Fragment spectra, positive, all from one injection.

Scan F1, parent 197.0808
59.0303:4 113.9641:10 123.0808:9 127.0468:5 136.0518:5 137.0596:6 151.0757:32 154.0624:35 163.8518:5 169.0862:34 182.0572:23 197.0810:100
The ion is C10H13O4+. Confidence 1.00. It comes off at 401 s.
Fragment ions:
123.0808 = C8H11O+
136.0518 = C8H8O2+•
137.0596 = C8H9O2+
151.0757 = C9H11O2+
154.0624 = C8H10O3+•
169.0862 = C9H13O3+
182.0572 = C9H10O4+•
197.0810 = precursor

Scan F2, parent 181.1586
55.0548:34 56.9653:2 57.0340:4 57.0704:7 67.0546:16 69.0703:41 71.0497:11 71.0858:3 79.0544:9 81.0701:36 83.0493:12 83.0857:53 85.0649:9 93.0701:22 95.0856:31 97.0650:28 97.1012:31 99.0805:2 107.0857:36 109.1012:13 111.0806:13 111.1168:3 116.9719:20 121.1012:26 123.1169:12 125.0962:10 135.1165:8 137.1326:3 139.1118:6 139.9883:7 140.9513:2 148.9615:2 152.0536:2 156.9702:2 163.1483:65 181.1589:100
The ion is C12H21O+. Confidence 1.00. It comes off at 417 s.
Fragment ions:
55.0548 = C4H7+
57.0340 = C3H5O+
57.0704 = C4H9+
67.0546 = C5H7+
69.0703 = C5H9+
71.0497 = C4H7O+
71.0858 = C5H11+
79.0544 = C6H7+
81.0701 = C6H9+
83.0493 = C5H7O+
83.0857 = C6H11+
85.0649 = C5H9O+
93.0701 = C7H9+
95.0856 = C7H11+
97.0650 = C6H9O+
97.1012 = C7H13+
107.0857 = C8H11+
109.1012 = C8H13+
111.0806 = C7H11O+
111.1168 = C8H15+
121.1012 = C9H13+
123.1169 = C9H15+
125.0962 = C8H13O+
135.1165 = C10H15+
139.1118 = C9H15O+
163.1483 = C12H19+
181.1589 = precursor

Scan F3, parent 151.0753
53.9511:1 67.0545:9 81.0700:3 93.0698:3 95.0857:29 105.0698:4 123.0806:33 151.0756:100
The ion is C9H11O2+. May be an in-source fragment. Confidence 1.00. It comes off at 415 s.
Fragment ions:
67.0545 = C5H7+
81.0700 = C6H9+
93.0698 = C7H9+
95.0857 = C7H11+
105.0698 = C8H9+
123.0806 = C8H11O+
151.0756 = precursor

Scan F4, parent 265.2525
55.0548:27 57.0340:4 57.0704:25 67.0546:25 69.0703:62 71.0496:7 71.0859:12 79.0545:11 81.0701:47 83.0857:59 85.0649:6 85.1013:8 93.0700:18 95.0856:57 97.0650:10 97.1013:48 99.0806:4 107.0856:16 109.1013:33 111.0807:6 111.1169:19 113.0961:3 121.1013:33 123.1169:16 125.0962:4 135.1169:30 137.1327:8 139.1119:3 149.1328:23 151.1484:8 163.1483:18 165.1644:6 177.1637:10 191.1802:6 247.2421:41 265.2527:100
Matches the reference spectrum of FA 18:1: C18H34O2, ion [M+H-H2O]+. The chain is known only by its carbons and double bonds. It comes off at 416 s.
Fragment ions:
55.0548 = C4H7+
57.0340 = C3H5O+
57.0704 = C4H9+
67.0546 = C5H7+
69.0703 = C5H9+
71.0496 = C4H7O+
71.0859 = C5H11+
79.0545 = C6H7+
81.0701 = C6H9+
83.0857 = C6H11+
85.0649 = C5H9O+
85.1013 = C6H13+
93.0700 = C7H9+
95.0856 = C7H11+
97.0650 = C6H9O+
97.1013 = C7H13+
99.0806 = C6H11O+
107.0856 = C8H11+
109.1013 = C8H13+
111.0807 = C7H11O+
111.1169 = C8H15+
121.1013 = C9H13+
123.1169 = C9H15+
125.0962 = C8H13O+
135.1169 = C10H15+
137.1327 = C10H17+
139.1119 = C9H15O+
149.1328 = C11H17+
151.1484 = C11H19+
163.1483 = C12H19+
165.1644 = C12H21+
177.1637 = C13H21+
191.1802 = C14H23+
247.2421 = C18H31+
265.2527 = precursor

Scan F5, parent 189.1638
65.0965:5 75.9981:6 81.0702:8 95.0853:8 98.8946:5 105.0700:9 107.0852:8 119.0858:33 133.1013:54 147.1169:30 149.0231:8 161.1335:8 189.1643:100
The ion is C14H21+. May be an in-source fragment. Confidence 1.00. It comes off at 414 s.
Fragment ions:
81.0702 = C6H9+
95.0853 = C7H11+
105.0700 = C8H9+
107.0852 = C8H11+
119.0858 = C9H11+
133.1013 = C10H13+
147.1169 = C11H15+
161.1335 = C12H17+
189.1643 = precursor

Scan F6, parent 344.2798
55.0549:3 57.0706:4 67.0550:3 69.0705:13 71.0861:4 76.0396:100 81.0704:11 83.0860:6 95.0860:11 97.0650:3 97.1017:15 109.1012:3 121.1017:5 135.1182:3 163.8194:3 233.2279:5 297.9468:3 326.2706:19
The ion is C19H38NO4+. Confidence 1.00. It comes off at 405 s.
Fragment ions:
57.0706 = C4H9+
69.0705 = C5H9+
71.0861 = C5H11+
76.0396 = C2H6NO2+
81.0704 = C6H9+
83.0860 = C6H11+
95.0860 = C7H11+
97.1017 = C7H13+
121.1017 = C9H13+
326.2706 = C19H36NO3+

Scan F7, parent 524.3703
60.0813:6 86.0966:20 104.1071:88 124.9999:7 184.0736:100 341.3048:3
Fragments are those of a lysophosphatidylcholine. Mass fits LPC 18:0, C26H54NO7P, as [M+H]+. Branching and the place of the chain on the backbone are not determined. It comes off at 409 s.
Fragment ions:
60.0813 = C3H10N+
86.0966 = C5H12N+
104.1071 = C5H14NO+
124.9999 = C2H6O4P+
184.0736 = C5H15NO4P+

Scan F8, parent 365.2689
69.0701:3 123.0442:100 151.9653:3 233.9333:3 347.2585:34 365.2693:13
Ion C22H37O4+, likely [M+H]+ of C22H36O4; structure open. Confidence 0.73. It comes off at 395 s.
Fragment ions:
123.0442 = C7H7O2+
347.2585 = C22H35O3+
365.2693 = precursor

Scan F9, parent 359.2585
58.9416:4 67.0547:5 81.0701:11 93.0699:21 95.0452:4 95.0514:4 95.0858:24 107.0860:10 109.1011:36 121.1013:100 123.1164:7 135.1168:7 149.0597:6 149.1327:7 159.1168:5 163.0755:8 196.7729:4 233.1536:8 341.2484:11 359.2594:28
The ion is C23H35O3+. Confidence 1.00. It comes off at 396 s.
Fragment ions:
67.0547 = C5H7+
81.0701 = C6H9+
93.0699 = C7H9+
95.0858 = C7H11+
107.0860 = C8H11+
109.1011 = C8H13+
121.1013 = C9H13+
123.1164 = C9H15+
135.1168 = C10H15+
149.0597 = C9H9O2+
149.1327 = C11H17+
159.1168 = C12H15+
163.0755 = C10H11O2+
233.1536 = C15H21O2+
341.2484 = C23H33O2+
359.2594 = precursor

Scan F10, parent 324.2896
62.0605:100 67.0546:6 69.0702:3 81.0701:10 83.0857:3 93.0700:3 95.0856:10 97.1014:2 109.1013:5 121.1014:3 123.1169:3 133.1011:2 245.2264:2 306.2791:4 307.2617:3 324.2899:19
Lipid NAE 18:2 (C20H37NO2, [M+H]+); chains and positions are not fixed. Confidence 0.99. It comes off at 416 s.
Fragment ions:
62.0605 = C2H8NO+
67.0546 = C5H7+
81.0701 = C6H9+
95.0856 = C7H11+
109.1013 = C8H13+
306.2791 = C20H36NO+
324.2899 = precursor

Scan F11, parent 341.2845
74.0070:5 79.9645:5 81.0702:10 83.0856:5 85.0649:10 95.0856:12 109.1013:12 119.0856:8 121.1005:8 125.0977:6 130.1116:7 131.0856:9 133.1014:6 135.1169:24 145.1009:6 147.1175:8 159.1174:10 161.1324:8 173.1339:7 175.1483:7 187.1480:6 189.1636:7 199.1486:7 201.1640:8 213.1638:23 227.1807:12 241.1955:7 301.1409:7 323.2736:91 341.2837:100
The ion is C24H37O+. Confidence 1.00. It comes off at 404 s.
Fragment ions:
81.0702 = C6H9+
83.0856 = C6H11+
85.0649 = C5H9O+
95.0856 = C7H11+
109.1013 = C8H13+
119.0856 = C9H11+
121.1005 = C9H13+
131.0856 = C10H11+
133.1014 = C10H13+
135.1169 = C10H15+
145.1009 = C11H13+
147.1175 = C11H15+
159.1174 = C12H15+
161.1324 = C12H17+
175.1483 = C13H19+
187.1480 = C14H19+
189.1636 = C14H21+
199.1486 = C15H19+
201.1640 = C15H21+
213.1638 = C16H21+
227.1807 = C17H23+
241.1955 = C18H25+
323.2736 = C24H35+
341.2837 = precursor

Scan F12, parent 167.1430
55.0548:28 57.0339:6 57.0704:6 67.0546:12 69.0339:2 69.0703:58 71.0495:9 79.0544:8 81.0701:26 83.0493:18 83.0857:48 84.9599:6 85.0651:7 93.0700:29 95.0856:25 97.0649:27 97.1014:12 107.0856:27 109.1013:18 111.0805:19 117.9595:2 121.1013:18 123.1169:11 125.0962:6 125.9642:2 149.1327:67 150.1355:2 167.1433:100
The ion is C11H19O+. Confidence 1.00. It comes off at 417 s.
Fragment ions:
55.0548 = C4H7+
57.0339 = C3H5O+
57.0704 = C4H9+
67.0546 = C5H7+
69.0703 = C5H9+
71.0495 = C4H7O+
79.0544 = C6H7+
81.0701 = C6H9+
83.0493 = C5H7O+
83.0857 = C6H11+
85.0651 = C5H9O+
93.0700 = C7H9+
95.0856 = C7H11+
97.0649 = C6H9O+
97.1014 = C7H13+
107.0856 = C8H11+
109.1013 = C8H13+
111.0805 = C7H11O+
121.1013 = C9H13+
123.1169 = C9H15+
125.0962 = C8H13O+
149.1327 = C11H17+
167.1433 = precursor

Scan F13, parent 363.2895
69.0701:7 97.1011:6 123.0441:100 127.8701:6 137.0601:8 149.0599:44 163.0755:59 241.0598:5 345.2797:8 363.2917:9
The ion is C23H39O3+. Confidence 0.99. It comes off at 407 s.
Fragment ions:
69.0701 = C5H9+
97.1011 = C7H13+
123.0441 = C7H7O2+
137.0601 = C8H9O2+
149.0599 = C9H9O2+
163.0755 = C10H11O2+
345.2797 = C23H37O2+
363.2917 = precursor

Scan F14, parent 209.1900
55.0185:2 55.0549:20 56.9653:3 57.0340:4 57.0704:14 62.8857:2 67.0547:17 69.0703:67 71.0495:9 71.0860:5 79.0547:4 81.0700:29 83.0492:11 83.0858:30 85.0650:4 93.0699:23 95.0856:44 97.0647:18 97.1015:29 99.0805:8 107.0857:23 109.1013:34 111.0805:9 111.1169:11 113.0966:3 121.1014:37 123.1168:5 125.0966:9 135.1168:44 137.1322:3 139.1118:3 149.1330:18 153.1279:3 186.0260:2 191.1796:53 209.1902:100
The ion is C14H25O+. Likely class: Fatty Acyls. Confidence 1.00. It comes off at 417 s.
Fragment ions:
55.0549 = C4H7+
57.0340 = C3H5O+
57.0704 = C4H9+
67.0547 = C5H7+
69.0703 = C5H9+
71.0495 = C4H7O+
71.0860 = C5H11+
79.0547 = C6H7+
81.0700 = C6H9+
83.0492 = C5H7O+
83.0858 = C6H11+
85.0650 = C5H9O+
93.0699 = C7H9+
95.0856 = C7H11+
97.0647 = C6H9O+
97.1015 = C7H13+
99.0805 = C6H11O+
107.0857 = C8H11+
109.1013 = C8H13+
111.0805 = C7H11O+
111.1169 = C8H15+
113.0966 = C7H13O+
121.1014 = C9H13+
123.1168 = C9H15+
125.0966 = C8H13O+
135.1168 = C10H15+
137.1322 = C10H17+
139.1118 = C9H15O+
149.1330 = C11H17+
153.1279 = C10H17O+
191.1796 = C14H23+
209.1902 = precursor

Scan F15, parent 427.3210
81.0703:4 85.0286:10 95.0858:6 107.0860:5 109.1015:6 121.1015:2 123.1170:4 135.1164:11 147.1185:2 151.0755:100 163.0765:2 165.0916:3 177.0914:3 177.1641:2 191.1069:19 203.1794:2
The ion is C28H43O3+. Confidence 1.00. It comes off at 414 s.
Fragment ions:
81.0703 = C6H9+
85.0286 = C4H5O2+
95.0858 = C7H11+
107.0860 = C8H11+
109.1015 = C8H13+
123.1170 = C9H15+
135.1164 = C10H15+
151.0755 = C9H11O2+
191.1069 = C12H15O2+
Candidates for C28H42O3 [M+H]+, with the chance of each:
13'-Hydroxy-gamma-tocotrienol, CC(=CCCC(C)=CCCC(C)=CCCC1(C)CCc2cc(O)c(C)c(C)c2O1)CO: 0.13
CC(=CCCC1(C)CCc2cc(O)c(C)c(C)c2O1)CCC=C(C)CCC(=O)C(C)C (in silico): 0.03
not listed: 0.84

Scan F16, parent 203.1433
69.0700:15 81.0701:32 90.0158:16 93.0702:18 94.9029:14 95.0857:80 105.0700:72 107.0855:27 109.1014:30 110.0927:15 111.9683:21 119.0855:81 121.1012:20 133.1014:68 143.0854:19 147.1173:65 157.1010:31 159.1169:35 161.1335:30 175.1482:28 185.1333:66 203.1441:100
The ion is C14H19O+. Confidence 1.00. It comes off at 412 s.
Fragment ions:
69.0700 = C5H9+
81.0701 = C6H9+
93.0702 = C7H9+
95.0857 = C7H11+
105.0700 = C8H9+
107.0855 = C8H11+
109.1014 = C8H13+
119.0855 = C9H11+
121.1012 = C9H13+
133.1014 = C10H13+
143.0854 = C11H11+
147.1173 = C11H15+
157.1010 = C12H13+
159.1169 = C12H15+
161.1335 = C12H17+
175.1482 = C13H19+
185.1333 = C14H17+
203.1441 = precursor

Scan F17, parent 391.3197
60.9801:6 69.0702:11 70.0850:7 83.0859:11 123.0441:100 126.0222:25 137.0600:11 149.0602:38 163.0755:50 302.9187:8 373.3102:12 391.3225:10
The ion is C25H43O3+. Confidence 1.00. It comes off at 398 s.
Fragment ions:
69.0702 = C5H9+
83.0859 = C6H11+
123.0441 = C7H7O2+
137.0600 = C8H9O2+
149.0602 = C9H9O2+
163.0755 = C10H11O2+
373.3102 = C25H41O2+
391.3225 = precursor
Candidates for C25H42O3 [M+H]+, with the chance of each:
1-(3,5-dihydroxyphenyl)nonadecan-2-one, CCCCCCCCCCCCCCCCCC(=O)Cc1cc(O)cc(O)c1: 0.10
OCCCCCCCCCCC=CCCCCCCCc1cc(O)cc(O)c1 (in silico): 0.03
not listed: 0.87

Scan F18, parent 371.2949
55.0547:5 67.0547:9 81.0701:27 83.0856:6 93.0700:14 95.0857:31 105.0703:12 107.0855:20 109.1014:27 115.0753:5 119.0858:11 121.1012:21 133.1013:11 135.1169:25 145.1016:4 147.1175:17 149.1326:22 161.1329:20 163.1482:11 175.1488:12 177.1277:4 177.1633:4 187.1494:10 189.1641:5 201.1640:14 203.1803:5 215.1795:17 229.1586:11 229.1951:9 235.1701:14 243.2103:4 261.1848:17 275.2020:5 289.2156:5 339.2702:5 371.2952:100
The ion is C25H39O2+. Confidence 1.00. It comes off at 403 s.
Fragment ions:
55.0547 = C4H7+
67.0547 = C5H7+
81.0701 = C6H9+
83.0856 = C6H11+
93.0700 = C7H9+
95.0857 = C7H11+
105.0703 = C8H9+
107.0855 = C8H11+
109.1014 = C8H13+
115.0753 = C6H11O2+
119.0858 = C9H11+
121.1012 = C9H13+
133.1013 = C10H13+
135.1169 = C10H15+
145.1016 = C11H13+
147.1175 = C11H15+
149.1326 = C11H17+
161.1329 = C12H17+
163.1482 = C12H19+
175.1488 = C13H19+
177.1277 = C12H17O+
177.1633 = C13H21+
189.1641 = C14H21+
201.1640 = C15H21+
203.1803 = C15H23+
215.1795 = C16H23+
229.1586 = C16H21O+
229.1951 = C17H25+
235.1701 = C15H23O2+
243.2103 = C18H27+
261.1848 = C17H25O2+
275.2020 = C18H27O2+
289.2156 = C19H29O2+
371.2952 = precursor

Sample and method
Sample origin: Mus musculus
Mass spectrometer: Q Exactive
Preparation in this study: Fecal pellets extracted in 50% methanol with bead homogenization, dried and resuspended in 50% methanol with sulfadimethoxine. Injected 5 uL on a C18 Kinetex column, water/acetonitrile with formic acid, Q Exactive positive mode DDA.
Sample metadata: social defeat: SD; time: day 62; latitude and longitude as deposited: 40.10 N, 107.25 W; setting: chronic disruption of rhythms; treatment: heat-killed Mycobacterium vaccae immunization (vs vehicle); method: C18 reverse phase, positive mode, Q Exactive; strain: C57BL/6N; material: feces
Dataset: ONR Primary - Stool
Accession: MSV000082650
